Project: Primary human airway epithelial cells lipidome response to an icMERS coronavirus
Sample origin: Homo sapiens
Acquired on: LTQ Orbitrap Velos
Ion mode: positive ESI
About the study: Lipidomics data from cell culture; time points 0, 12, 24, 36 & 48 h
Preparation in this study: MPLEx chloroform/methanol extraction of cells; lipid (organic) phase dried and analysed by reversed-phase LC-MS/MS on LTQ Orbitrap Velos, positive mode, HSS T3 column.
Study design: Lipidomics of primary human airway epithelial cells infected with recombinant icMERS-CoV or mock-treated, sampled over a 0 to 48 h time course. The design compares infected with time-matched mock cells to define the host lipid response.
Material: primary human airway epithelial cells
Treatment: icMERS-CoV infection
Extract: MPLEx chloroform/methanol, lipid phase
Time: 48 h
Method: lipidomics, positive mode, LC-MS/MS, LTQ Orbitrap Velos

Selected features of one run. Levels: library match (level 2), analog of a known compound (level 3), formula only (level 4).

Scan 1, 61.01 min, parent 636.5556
strong (>30%): 283.2634 [C18H35O2+] 309.2798 [C20H37O2+] 339.2885 [C21H39O3+] 264.2697 [C18H34N+] 265.2715 184.0735 [C9H12O4+•] 618.5765 282.2801 [C18H36NO+] 636.5555 [C39H74NO5+ (precursor)] 337.2744 [C21H37O3+]
medium (5-30%): 601.5245 367.2833 [C22H39O4+] 495.2469 569.0817 92.0156 528.2562 178.9566 222.1104
Interpretation: Level 4: C39H74NO5+.

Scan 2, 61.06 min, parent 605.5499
strong (>30%): 605.5509 [C39H73O4+ (precursor)] 95.0858 [C7H11+] 109.1014 [C8H13+] 97.1015 [C7H13+]
medium (5-30%): 265.2532 [C18H33O+] 135.1171 [C10H15+] 123.1171 [C9H15+] 121.1015 [C9H13+] 111.1171 [C8H15+] 149.1327 [C11H17+] 247.2426 [C18H31+] 267.2692 [C18H35O+] 137.1326 [C10H17+] 93.0702 [C7H9+] 107.0859 [C8H11+] 151.1485 [C11H19+]
weak (<5%): 165.1644 [C12H21+] 163.1484 [C12H19+]
Interpretation: Likely formula C39H74O5 ([M+H-H2O]+, ion C39H73O4+). Likely class: Glycerolipids.

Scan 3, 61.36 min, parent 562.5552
strong (>30%): 264.2693 [C18H34N+]
medium (5-30%): 278.2851 [C19H36N+] 250.2536 [C17H32N+] 282.2800 [C18H36NO+] 252.2692 [C17H34N+] 236.2379 [C16H30N+]
weak (<5%): 296.2956 [C19H38NO+] 268.2641 266.2852
Interpretation: ceramide; Cer 18:1;O2/19:0; C37H73NO3; [M+H-H2O]+.

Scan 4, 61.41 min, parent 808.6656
strong (>30%): 264.2690 [C18H34N+]
medium (5-30%): 252.2690 [C17H34N+] 628.6041 [C42H78NO2+] 282.2797 [C18H36NO+] 630.6191 [C42H80NO2+]
weak (<5%): 184.0737 616.6037
Interpretation: [M+H]+ of HexCer 18:1;O2/24:2, C48H89NO8 (rule-based lipid annotation). Double-bond positions are not determined.

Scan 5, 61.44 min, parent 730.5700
strong (>30%): 367.3217 [C23H43O3+]
medium (5-30%): 339.2904 [C21H39O3+] 364.2620 [C18H39NO4P+] 184.0738 [C5H15NO4P+] 266.2850 [C18H36N+] 340.2938
weak (<5%): 95.0858 [C7H11+] 313.2744 [C19H37O3+] 293.2847 341.2979 97.1015 392.2933
Interpretation: Composition C41H81NO7P+; not identified further. Likely class: Glycerophospholipids.

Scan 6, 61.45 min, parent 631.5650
strong (>30%): 631.5656 [C41H75O4+ (precursor)] 95.0858 [C7H11+] 109.1015 [C8H13+] 97.1015 [C7H13+]
medium (5-30%): 123.1171 [C9H15+] 121.1015 [C9H13+] 135.1172 [C10H15+] 111.1171 [C8H15+] 93.0702 [C7H9+] 137.1329 [C10H17+] 107.0859 [C8H11+] 291.2690 [C20H35O+] 149.1329 [C11H17+] 264.2692 267.2685 [C18H35O+] 147.1172 [C11H15+] 133.1014 [C10H13+] 273.2581 [C20H33+]
Interpretation: Best ion formula, uncertain: C41H75O4+.

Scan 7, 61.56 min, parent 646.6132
strong (>30%): 264.2691 [C18H34N+]
medium (5-30%): 252.2689 [C17H34N+] 282.2796 [C18H36NO+] 95.0858 [C7H11+]
weak (<5%): 109.1014 [C8H13+] 121.1014 628.6049
Interpretation: Head-group and chain ions give ceramide: Cer 18:1;O2/24:2, C42H79NO3, [M+H]+.

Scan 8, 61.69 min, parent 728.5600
strong (>30%): 339.2903 [C21H39O3+]
medium (5-30%): 365.3059 [C23H41O3+] 390.2775 [C20H41NO4P+]
weak (<5%): 337.2749 364.2619
Interpretation: Likely formula C41H78NO7P ([M+H]+, ion C41H79NO7P+). Likely class: Glycerophospholipids.

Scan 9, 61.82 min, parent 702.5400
strong (>30%): 339.2901 [C21H39O3+]
medium (5-30%): 313.2742 [C19H37O3+] 364.2616 [C18H39NO4P+]
weak (<5%): 311.2583
Interpretation: Likely formula C39H76NO7P ([M+H]+, ion C39H77NO7P+). Likely class: Glycerophospholipids.

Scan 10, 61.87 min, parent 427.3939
strong (>30%): 133.0650 [C9H9O+] 105.0702 [C8H9+] 91.0545 [C7H7+] 143.0858 [C11H11+] 107.0495 [C7H7O+] 117.0701 [C9H9+] 129.0701 [C10H9+]
medium (5-30%): 157.1015 [C12H13+] 145.1015 [C11H13+] 131.0858 [C10H11+] 171.1171 [C13H15+] 95.0858 [C7H11+] 97.1014 [C7H13+] 105.0339 [C7H5O+] 109.1014 [C8H13+] 409.3831 [C30H49+ loss of H2O] 111.1172 [C8H15+]
weak (<5%): 161.0964 [C11H13O+]
Interpretation: Composition C30H51O+; not identified further.

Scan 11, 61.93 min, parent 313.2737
strong (>30%): 313.2744 [C19H37O3+ (precursor)]
medium (5-30%): 95.0858 [C7H11+] 257.2480 [C16H33O2+ loss of C3H4O] 109.1015 [C8H13+]
weak (<5%): 239.2374 [C16H31O+ loss of C3H6O2] 97.1014 [C7H13+] 123.1171 [C9H15+] 103.0755 [C5H11O2+] 137.1327 [C10H17+] 111.1171 [C8H15+] 125.1330 [C9H17+] 151.1485 [C11H19+] 221.2265 [C16H29+ loss of C3H8O3] 117.0913 [C6H13O2+] 165.1637 [C12H21+]
Interpretation: Composition C19H37O3+; not identified further. Likely class: Glycerolipids.

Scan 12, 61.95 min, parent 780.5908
strong (>30%): 391.3217 [C25H43O3+]
medium (5-30%): 390.2774 [C20H41NO4P+] 363.2903 [C23H39O3+] 389.3062 [C25H41O3+] 95.0858 [C7H11+] 292.3004 [C20H38N+] 109.1015 [C8H13+] 121.1014 [C9H13+] 418.3089 93.0701 [C7H9+]
weak (<5%): 135.1171 [C10H15+] 107.0859 [C8H11+] 205.1955 392.2939 271.2428
Interpretation: Likely formula C45H82NO7P ([M+H]+, ion C45H83NO7P+).

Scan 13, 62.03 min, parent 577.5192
strong (>30%): 577.5209 [C37H69O4+ (precursor)] 95.0859 [C7H11+] 109.1015 [C8H13+] 97.1015 [C7H13+]
medium (5-30%): 265.2534 [C18H33O+] 123.1171 [C9H15+] 121.1015 [C9H13+] 135.1172 [C10H15+] 239.2377 [C16H31O+] 111.1172 [C8H15+] 137.1328 [C10H17+] 149.1329 [C11H17+] 247.2426 [C18H31+] 151.1487 [C11H19+] 107.0859 [C8H11+] 165.1643 [C12H21+] 93.0702 [C7H9+]
weak (<5%): 163.1486 [C12H19+]
Interpretation: Composition C37H69O4+; not identified further. Likely class: Glycerolipids.

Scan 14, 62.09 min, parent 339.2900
strong (>30%): 339.2905 [C21H39O3+ (precursor)] 95.0859 [C7H11+]
medium (5-30%): 97.1015 [C7H13+] 121.1016 [C9H13+] 135.1172 [C10H15+] 109.1015 [C8H13+] 149.1329 [C11H17+] 111.1172 [C8H15+] 107.0859 [C8H11+] 93.0703 [C7H9+] 265.2534 [C18H33O+ loss of C3H6O2] 123.1172 [C9H15+] 247.2427 [C18H31+ loss of C3H8O3] 111.0808 [C7H11O+] 163.1486 [C12H19+]
weak (<5%): 97.0652 [C6H9O+] 139.1120 [C9H15O+] 125.0964 [C8H13O+]
Interpretation: Composition C21H39O3+; not identified further.

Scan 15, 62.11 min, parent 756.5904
strong (>30%): 367.3214 [C23H43O3+]
medium (5-30%): 339.2900 [C21H39O3+] 393.3365 [C25H45O3+] 390.2772 [C20H41NO4P+] 365.3054 [C23H41O3+] 292.3004 [C20H38N+]
weak (<5%): 95.0857 [C7H11+] 97.1014 418.3087 293.2844 109.1014
Interpretation: Composition C43H83NO7P+; not identified further. Likely class: Glycerophospholipids.

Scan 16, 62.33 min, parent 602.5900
strong (>30%): 264.2691 [C18H34N+]
medium (5-30%): 282.2797 [C18H36NO+] 252.2690 [C17H34N+] 602.5861 [C40H76NO2+ (precursor)]
Interpretation: Level 3: Cer 18:1;O2/22:1 | C40H77NO3 | [M+H-H2O]+.

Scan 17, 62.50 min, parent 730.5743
strong (>30%): 339.2901 [C21H39O3+]
medium (5-30%): 367.3215 [C23H43O3+] 392.2932 [C20H43NO4P+] 294.3161 [C20H40N+]
weak (<5%): 95.0858 [C7H11+] 97.1014 121.1014 364.2615 265.2531 135.1171 109.1013 184.0737
Interpretation: Composition C41H81NO7P+; not identified further.

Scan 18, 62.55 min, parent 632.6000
strong (>30%): 264.2691 [C18H34N+]
medium (5-30%): 252.2690 [C17H34N+] 282.2797 [C18H36NO+] 250.2532 [C17H32N+] 614.5841
weak (<5%): 236.2377 [C16H30N+] 95.0858 [C7H11+] 109.1014
Interpretation: Level 3: Cer 18:1;O2/23:2 | C41H77NO3 | [M+H]+.

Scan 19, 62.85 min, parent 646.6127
strong (>30%): 646.6127 [C42H80NO3+ (precursor)] 264.2690 [C18H34N+]
medium (5-30%): 628.6028 [C42H78NO2+ loss of H2O] 282.2796 [C18H36NO+] 252.2686 [C17H34N+] 95.0858 [C7H11+] 109.1011 [C8H13+] 265.2723 284.2953 [C18H38NO+] 363.3100 266.2866 123.1169 [C9H15+]
weak (<5%): 280.2632 [C18H34NO+] 97.1012 [C7H13+] 364.3116 610.5953 [C42H76NO+ loss of 2 H2O] 121.1012 [C9H13+] 135.1168 [C10H15+]
Interpretation: Fragments are those of a ceramide. Mass fits Cer 18:1;O2/24:2, C42H79NO3, as [M+H]+.

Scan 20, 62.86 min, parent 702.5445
strong (>30%): 339.2902 [C21H39O3+]
medium (5-30%): 313.2744 [C19H37O3+] 364.2616 [C18H39NO4P+] 266.2849 [C18H36N+]
weak (<5%): 95.0858 311.2585
Interpretation: Likely formula C39H76NO7P ([M+H]+, ion C39H77NO7P+). Likely class: Glycerophospholipids.

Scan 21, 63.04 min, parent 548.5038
strong (>30%): 264.2692 [C18H34N+] 107.0493 [C7H7O+]
medium (5-30%): 282.2799 [C18H36NO+] 149.0597 [C9H9O2+] 368.3329 284.2955 [C18H38NO+] 252.2690 [C17H34N+] 322.3484 [C22H44N+] 109.1015 [C8H13+] 97.1011 [C7H13+] 95.0856 [C7H11+] 184.0732 121.1020 [C9H13+] 298.3118 [C19H40NO+]
weak (<5%): 123.1173 [C9H15+] 265.2545 [C18H33O+] 135.1171 [C10H15+] 460.3910
Interpretation: [M+H]+ of Cer 18:1;O2/17:2, C35H65NO3 (rule-based lipid annotation).

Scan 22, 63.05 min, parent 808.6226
strong (>30%): 419.3528 [C27H47O3+]
medium (5-30%): 391.3219 [C25H43O3+] 146.9822 390.2776 [C20H41NO4P+] 184.0737 [C5H15NO4P+] 625.5173 292.3007 [C20H38N+] 264.2692 [C18H34N+] 95.0858 [C7H11+] 603.5365 [C39H71O4+] 109.1015 [C8H13+] 265.2726 418.3092
weak (<5%): 121.1015 [C9H13+] 135.1170 [C10H15+] 123.1173 [C9H15+] 107.0861 93.0701
Interpretation: Composition C47H87NO7P+; not identified further. Likely class: Glycerophospholipids.

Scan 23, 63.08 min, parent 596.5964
strong (>30%): 578.5875 [C38H76NO2+ loss of H2O] 284.2953 [C18H38NO+]
medium (5-30%): 312.3266 [C20H42NO+] 266.2847 [C18H36N+] 302.3059 [C18H40NO2+] 560.5775 [C38H74NO+ loss of 2 H2O] 294.3159 [C20H40N+]
Interpretation: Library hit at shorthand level: Cer 38:0;O2 | C38H77NO3 | [M+H]+.

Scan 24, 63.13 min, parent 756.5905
strong (>30%): 365.3053 [C23H41O3+] 367.3212 [C23H43O3+] 393.3364 [C25H45O3+]
medium (5-30%): 339.2896 [C21H39O3+] 392.2928 [C20H43NO4P+] 184.0736 [C5H15NO4P+] 390.2767 [C20H41NO4P+] 95.0857 [C7H11+] 294.3159 [C20H40N+] 97.1013 [C7H13+] 109.1013 [C8H13+] 364.2613 [C18H39NO4P+]
weak (<5%): 292.3006 [C20H38N+] 121.1015 135.1169 123.1172
Interpretation: Composition C43H83NO7P+; not identified further. Likely class: Glycerophospholipids.

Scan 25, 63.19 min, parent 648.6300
strong (>30%): 648.6310 [C42H82NO3+ (precursor)] 300.2908 [C18H38NO2+] 264.2696 [C18H34N+] 282.2802 [C18H36NO+]
medium (5-30%): 265.2598 630.6200 [C42H80NO2+ loss of H2O] 252.2694 [C17H34N+] 283.2835 301.2942
weak (<5%): 349.3478 [C24H45O+] 631.6246 95.0859 [C7H11+] 266.2748 97.1016 [C7H13+] 253.2728 109.1016 [C8H13+] 121.1017 [C9H13+] 111.1172 [C8H15+]
Interpretation: Level 3: Cer 18:1;O2/24:1 | C42H81NO3 | [M+H]+.

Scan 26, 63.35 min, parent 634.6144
strong (>30%): 634.6080 [C41H80NO3+ (precursor)]
medium (5-30%): 264.2690 [C18H34N+] 282.2801 [C18H36NO+] 616.6027 [C41H78NO2+ loss of H2O] 284.2960 [C18H38NO+] 95.0860 [C7H11+]
weak (<5%): 266.2859 [C18H36N+] 252.2689 [C17H34N+] 97.1015 [C7H13+] 109.1014 [C8H13+] 123.1170 [C9H15+] 300.2905 [C18H38NO2+] 137.1334 [C10H17+] 265.2532 [C18H33O+] 121.1012 [C9H13+] 111.1170 [C8H15+] 135.1173 [C10H15+] 368.3887 [C24H50NO+]
Interpretation: Level 3: Cer 18:1;O2/23:1 | C41H79NO3 | [M+H]+.

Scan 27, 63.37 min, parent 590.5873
strong (>30%): 264.2692 [C18H34N+] 252.2692 [C17H34N+]
medium (5-30%): 282.2799 [C18H36NO+]
weak (<5%): 278.2850 [C19H36N+] 590.5881 [C39H76NO2+ (precursor)]
Interpretation: ceramide; Cer 18:1;O2/21:0; C39H77NO3; [M+H-H2O]+. Double-bond positions are not determined.

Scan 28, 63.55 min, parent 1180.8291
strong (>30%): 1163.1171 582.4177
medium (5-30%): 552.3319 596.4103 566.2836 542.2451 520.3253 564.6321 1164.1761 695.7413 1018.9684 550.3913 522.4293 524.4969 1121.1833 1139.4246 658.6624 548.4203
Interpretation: Unknown.

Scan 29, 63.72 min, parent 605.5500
strong (>30%): 605.5476 [C39H73O4+ (precursor)] 95.0858 [C7H11+] 109.1015 [C8H13+] 97.1014 [C7H13+] 121.1015 [C9H13+] 135.1171 [C10H15+] 123.1171 [C9H15+] 111.1171 [C8H15+]
medium (5-30%): 265.2535 [C18H33O+] 149.1328 [C11H17+] 137.1326 [C10H17+] 247.2426 [C18H31+] 107.0858 [C8H11+] 93.0702 [C7H9+] 267.2692 [C18H35O+] 165.1640 [C12H21+] 163.1483 [C12H19+] 96.0891
Interpretation: Likely formula C39H74O5 ([M+H-H2O]+, ion C39H73O4+). Likely class: Glycerolipids.
